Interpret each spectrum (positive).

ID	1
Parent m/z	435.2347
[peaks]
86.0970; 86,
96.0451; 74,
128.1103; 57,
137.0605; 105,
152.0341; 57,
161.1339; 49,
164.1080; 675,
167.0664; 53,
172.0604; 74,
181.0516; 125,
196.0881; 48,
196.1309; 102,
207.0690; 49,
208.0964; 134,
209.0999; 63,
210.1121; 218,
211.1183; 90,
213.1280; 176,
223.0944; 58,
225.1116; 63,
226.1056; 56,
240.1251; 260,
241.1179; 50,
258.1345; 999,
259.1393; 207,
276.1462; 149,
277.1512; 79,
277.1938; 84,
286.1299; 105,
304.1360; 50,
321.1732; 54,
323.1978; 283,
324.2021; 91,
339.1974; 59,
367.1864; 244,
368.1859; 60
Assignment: Unassigned. Elutes at 207 s.

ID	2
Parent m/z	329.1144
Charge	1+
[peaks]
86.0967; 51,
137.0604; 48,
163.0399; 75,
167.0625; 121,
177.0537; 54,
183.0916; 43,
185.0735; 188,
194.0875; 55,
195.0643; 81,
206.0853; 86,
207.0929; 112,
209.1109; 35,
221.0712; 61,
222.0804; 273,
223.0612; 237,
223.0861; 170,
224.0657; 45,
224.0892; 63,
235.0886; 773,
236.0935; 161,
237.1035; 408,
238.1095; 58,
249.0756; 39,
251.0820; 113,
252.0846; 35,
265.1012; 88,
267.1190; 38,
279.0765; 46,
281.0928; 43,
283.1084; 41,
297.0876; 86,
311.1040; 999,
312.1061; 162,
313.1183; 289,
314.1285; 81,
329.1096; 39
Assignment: Best formula C17H16N2O5 as [M+H]+; not identified further. Elutes at 219 s.
Assigned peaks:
- 311.1040: C17H15N2O4+ loss of H2O
- 297.0876: C16H13N2O4+ loss of CH4O
- 283.1084: C16H15N2O3+ loss of CH2O2
- 281.0928: C16H13N2O3+ loss of CH4O2
- 279.0765: C16H11N2O3+ loss of CH6O2
- 265.1012: C16H13N2O2+ loss of CH2O2 + H2O
- 251.0820: C15H11N2O2+ loss of C2H6O3
- 237.1035: C15H13N2O+ loss of C2H4O4
- 235.0886: C15H11N2O+ loss of C2H6O4
- 223.0612: C11H11O5+
- 221.0712: C14H9N2O+
- 207.0929: C14H11N2+
- 185.0735: C11H9N2O+
- 183.0916: C12H11N2+
- 177.0537: C5H9N2O5+
- 167.0625: C11H7N2+
- 163.0399: C9H7O3+
- 137.0604: C8H9O2+

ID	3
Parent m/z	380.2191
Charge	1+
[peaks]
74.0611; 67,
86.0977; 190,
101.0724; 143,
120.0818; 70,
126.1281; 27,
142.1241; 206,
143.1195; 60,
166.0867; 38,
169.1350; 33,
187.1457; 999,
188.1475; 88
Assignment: C19H30N3O5+; most likely C19H29N3O5 as [M+H]+. No structure assigned. Class: Polypeptides. (p = 0.98). Elutes at 220 s.
Structure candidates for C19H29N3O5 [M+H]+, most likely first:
- Thr-Ile-Phe, CCC(C)C(NC(=O)C(N)C(C)O)C(=O)NC(Cc1ccccc1)C(=O)O 44%
- Thr-Leu-Phe, CC(C)CC(NC(=O)C(N)C(C)O)C(=O)NC(Cc1ccccc1)C(=O)O 7%
- other 49%
Assigned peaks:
- 187.1457: C9H19N2O2+
- 143.1195: C7H15N2O+
- 142.1241: C8H16NO+
- 120.0818: C8H10N+
- 101.0724: C4H9N2O+
- 86.0977: C5H12N+
- 74.0611: C3H8NO+

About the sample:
Source: Zea mays
Mass spectrometer: maXis
Study design: Corn silage samples were collected before and after ensiling (fermentation) for a foodomics metabolomics profile. The design supports comparing pre-fermentation and post-fermentation silage.
Preparation in this study: Foodomics extraction protocol for silage samples; LC-MS on a maXis QTOF instrument.
Run details: treatment: after ensiling; material: corn silage
Title: Corn silage samples 2017-2018
Keywords: silage, fermented
